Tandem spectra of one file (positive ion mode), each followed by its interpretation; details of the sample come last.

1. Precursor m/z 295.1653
84.0472/7%
84.0631/7%
84.0826/4%
86.0973/8% <C5H12N+>
91.0546/16% <C7H7+>
94.0301/4%
95.0648/4%
102.0549/6% <C4H8NO2+>
103.0537/22% <C8H7+>
104.0575/5%
110.0724/8%
112.0873/7%
119.0494/34% <C8H7O+>
120.0534/5%
120.0813/100% <C8H10N+>
121.0822/7%
123.0436/7% <C7H7O2+>
136.0760/55% <C8H10NO+>
143.0433/5%
147.0591/4%
165.0527/7%
171.1136/4% <C8H15N2O2+>
180.0106/5%
182.0790/7%
186.0741/4%
226.1440/5% <C12H20NO3+>
239.1535/5%
242.1933/4%
Assignment: Likely formula C15H22N2O4 ([M+H]+, ion C15H23N2O4+). Class: Carboxylic acids and derivatives. Retention 170 s.

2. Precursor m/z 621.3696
86.0964/13% <C5H12N+>
110.0716/17% <C5H8N3+>
120.0801/24% <C8H10N+>
129.1027/30% <C6H13N2O+>
166.0592/24%
185.0940/16% <C11H11N3+•>
197.1285/17% <C10H17N2O2+>
201.1216/23%
207.1215/30%
209.1040/19% <C9H13N4O2+>
215.1370/19%
217.0813/15% <C8H13N2O5+>
217.1196/33% <C10H13N6+>
229.1142/16% <C5H17N4O6+>
229.1540/18% <C11H21N2O3+>
235.1172/100% <C10H19O6+>
236.1184/16%
243.1336/20% <C11H19N2O4+>
244.0954/13% <C12H12N4O2+•>
259.0945/15% <C11H11N6O2+>
306.1548/30%
340.1966/37% <C15H26N5O4+>
350.1817/15% <C16H24N5O4+>
419.2417/29%
437.2512/75%
438.2523/30%
490.2755/18% <C23H36N7O5+>
621.3680/35% <precursor>
Assignment: Likely formula C29H48N8O7 ([M+H]+, ion C29H49N8O7+). Class: Polypeptides. Retention 195 s.

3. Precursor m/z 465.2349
86.0974/37%
110.0701/25%
120.0807/100% <C8H10N+>
129.1024/28% <C6H13N2O+>
136.0753/29% <C8H10NO+>
157.1339/84% <C8H17N2O+>
166.0872/59%
171.1147/33%
173.1301/19%
182.0807/35% <C9H12NO3+>
183.1120/18% <C9H15N2O2+>
185.1287/37% <C9H17N2O2+>
187.0673/21%
201.1233/77% <C9H17N2O3+>
215.1437/25% <C15H19O+>
229.1165/45%
235.1083/41% <C12H15N2O3+>
243.1365/20% <C14H17N3O+•>
246.0759/25% <C13H12NO4+>
263.1010/23%
263.1373/33%
279.1717/21% <C18H21N3+•>
281.1126/96% <C13H17N2O5+>
282.1149/26%
300.1560/42% <C13H22N3O5+>
392.7276/20%
456.2721/22%
461.2604/23%
Assignment: Likely formula C22H32N4O7 ([M+H]+, ion C22H33N4O7+). Retention 224 s.
Structure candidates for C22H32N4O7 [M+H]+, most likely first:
CC(C)CC(NC(=O)C(C)N)C(=O)NC(CC(=O)O)C(=O)NC(Cc1ccccc1)C(=O)O (in silico) 13%
CCC(C)C(NC(=O)C(C)N)C(=O)NC(CC(=O)O)C(=O)NC(Cc1ccccc1)C(=O)O (in silico) 3%
something else 84%

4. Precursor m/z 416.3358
85.0289/41% <C4H5O2+>
86.0456/10%
95.0890/7%
105.0851/13%
106.0690/9%
107.0903/11%
113.0619/8%
118.0871/54%
119.0911/9%
125.0910/9%
133.0648/100% <C9H9O+>
133.0924/10%
134.0691/11%
140.1133/10%
144.1012/12% <C7H14NO2+>
145.0490/12% <C6H9O4+>
172.9903/10%
193.1583/8% <C13H21O+>
212.0794/8%
214.0462/11%
216.0309/7%
216.1127/9%
293.2007/10%
339.2511/17% <C20H35O4+>
347.1071/10%
350.3722/8%
373.2282/11%
416.3335/22% <precursor>
Assignment: CAR 16:0;O, C23H45NO5, [M+H]+; acylcarnitine by its class-specific fragments. Retention 401 s.

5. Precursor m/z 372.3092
84.0811/10% <C5H10N+>
85.0284/100% <C4H5O2+>
85.0611/16%
91.0530/5%
95.0832/6%
97.1023/5%
121.1004/9% <C9H13+>
129.0820/9%
144.0995/23%
176.1144/6%
185.0747/6%
190.9601/7%
211.1972/6%
212.2128/8%
229.0020/5%
229.2093/5%
230.2370/6%
258.0276/6%
298.1315/7%
312.0204/6%
313.2316/7%
327.1837/5%
370.3390/5%
372.3060/26% <precursor>
Assignment: Composition C21H42NO4+; not identified further. Class: Fatty Acyls. Retention 408 s.

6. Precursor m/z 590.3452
129.0665/5% <C5H9N2O2+>
144.0101/9%
162.0228/44% <C5H8NO3S+>
170.0267/9% <C7H8NO2S+>
180.0309/7%
254.2897/12%
269.2315/8%
295.2491/14%
312.2711/100% <C19H38NS+>
313.2736/17%
314.2715/7%
323.2484/4% <C22H31N2+>
340.2641/6%
358.2758/49% <C20H40NO2S+>
359.2799/8%
360.2910/4%
386.2789/5%
398.2714/60% <C22H40NO3S+>
399.2761/6%
415.2962/47% <C25H39N2O3+>
416.3046/11%
417.2982/8%
443.2901/11% <C26H39N2O4+>
444.2993/4%
451.2970/5% <C25H43N2O3S+>
461.3041/12% <C23H45N2O5S+>
515.3085/12%
573.3339/4%
Assignment: Likely formula C28H51N3O8S ([M+H]+, ion C28H52N3O8S+). Retention 424 s.

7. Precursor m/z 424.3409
81.0697/10% <C6H9+>
85.0287/100% <C4H5O2+>
97.0976/9%
98.0927/8%
102.0897/9%
107.0857/13% <C8H11+>
113.9722/8%
123.0436/12% <C7H7O2+>
129.0774/10%
133.1028/11%
144.1046/28%
147.1151/7%
157.0532/8%
161.1330/8% <C12H17+>
162.1321/12%
180.9529/8%
183.1095/7%
184.0739/9%
189.1676/9%
193.1537/9%
203.1791/8% <C15H23+>
249.1100/8%
295.1943/11%
321.2079/9%
337.2437/8%
340.2154/12%
361.2054/7%
424.3416/72% <precursor>
Assignment: Composition C25H46NO4+; not identified further. Class: Fatty Acyls. Retention 434 s.

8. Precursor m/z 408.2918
79.0550/17% <C6H7+>
80.0588/7%
81.0704/51% <C6H9+>
82.0739/9%
86.0958/7% <C5H12N+>
91.0540/11% <C7H7+>
93.0701/37% <C7H9+>
95.0852/66% <C7H11+>
96.0883/9%
103.0562/6%
105.0690/15% <C8H9+>
107.0846/32% <C8H11+>
108.0903/10%
109.1021/57%
119.0164/25% <C4H7O2S+>
119.0839/17%
121.1006/100% <C9H13+>
122.1068/7%
123.1163/19% <C9H15+>
133.0986/14%
135.1173/23% <C10H15+>
136.0415/21%
137.1321/23% <C10H17+>
147.1203/8% <C8H19S+>
149.1312/41%
175.1510/7% <C10H23S+>
184.0721/11%
203.1799/5% <C15H23+>
Assignment: Composition C24H42NO2S+; not identified further. Class: Prenol lipids. Retention 461 s.

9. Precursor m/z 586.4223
86.0965/10% <C5H12N+>
104.1066/100% <C5H14NO+>
109.1027/8%
119.0827/8%
123.0418/9%
125.0003/19% <C2H6O4P+>
129.0587/6%
130.0957/9%
137.0340/6%
146.0677/8%
167.0647/7%
171.1393/7%
184.0714/71%
184.1726/6%
193.0805/6%
223.0984/6%
238.2272/6%
262.2482/8%
265.1024/8%
296.1437/6%
307.2892/7%
327.1455/6%
332.0869/7%
347.2159/6%
418.2635/7%
475.7567/6%
584.3766/11%
586.4175/38% <precursor>
Assignment: Composition C32H61NO6P+; not identified further. Class: Glycerophospholipids. Retention 463 s.

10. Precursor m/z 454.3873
85.0281/93% <C4H5O2+>
86.0283/6%
95.0824/6%
107.0849/11% <C8H11+>
120.0799/13% <C8H10N+>
123.1119/7%
135.1185/7%
139.1101/8%
144.1032/38%
149.1365/9%
155.1083/5%
157.0514/5%
163.1434/8%
171.1198/6%
191.1840/8%
205.1972/5%
209.0813/5%
242.1112/6%
293.2772/10%
297.2066/5% <C17H29O4+>
312.2926/5%
333.3141/5% <C23H41O+>
339.2548/5%
395.1837/6%
395.3198/18%
396.3203/11%
452.3637/5%
454.3896/100% <precursor>
Assignment: Composition C27H52NO4+; not identified further. Class: Fatty Acyls. Retention 509 s.

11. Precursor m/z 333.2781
79.0543/12% <C6H7+>
81.0708/9%
91.0535/63% <C7H7+>
93.0685/33%
95.0862/27% <C7H11+>
105.0702/32% <C8H9+>
107.0869/39%
109.0647/26% <C7H9O+>
109.1006/19% <C8H13+>
117.0708/15%
119.0849/16% <C9H11+>
121.1010/100% <C9H13+>
124.0842/7%
131.0888/14%
133.1001/15% <C10H13+>
135.1174/67% <C10H15+>
146.1044/8%
147.1169/14% <C11H15+>
160.1238/7%
161.0891/9%
163.1553/7%
175.1061/7%
177.1622/14%
191.1729/7%
193.1244/9%
207.1339/13%
235.1658/9%
333.2755/13% <precursor>
Assignment: Composition C22H37O2+; not identified further. Retention 539 s.

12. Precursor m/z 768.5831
146.9818/8% <C2H5NaO4P+>
164.0042/2%
184.0728/100%
185.0757/3%
563.5344/8% <C35H72NaO3+>
564.5338/4%
565.5503/3%
585.5229/4%
625.5169/3%
627.5182/3%
629.5522/2%
709.5134/24% <C39H75NaO7P+>
710.5142/10%
711.5214/8%
768.5840/27% <precursor>
Assignment: Formula C42H84NO7P ([M+Na]+), rings plus double bonds: 2. No structure assigned. Retention 737 s.

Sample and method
Source: Homo sapiens
Acquired on: maXis
Material: sputum
Clinical group: cystic fibrosis
Method: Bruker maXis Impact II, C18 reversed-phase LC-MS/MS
Extract: ethyl acetate and methanol
Title: Longitudinal CF Sputum Samples
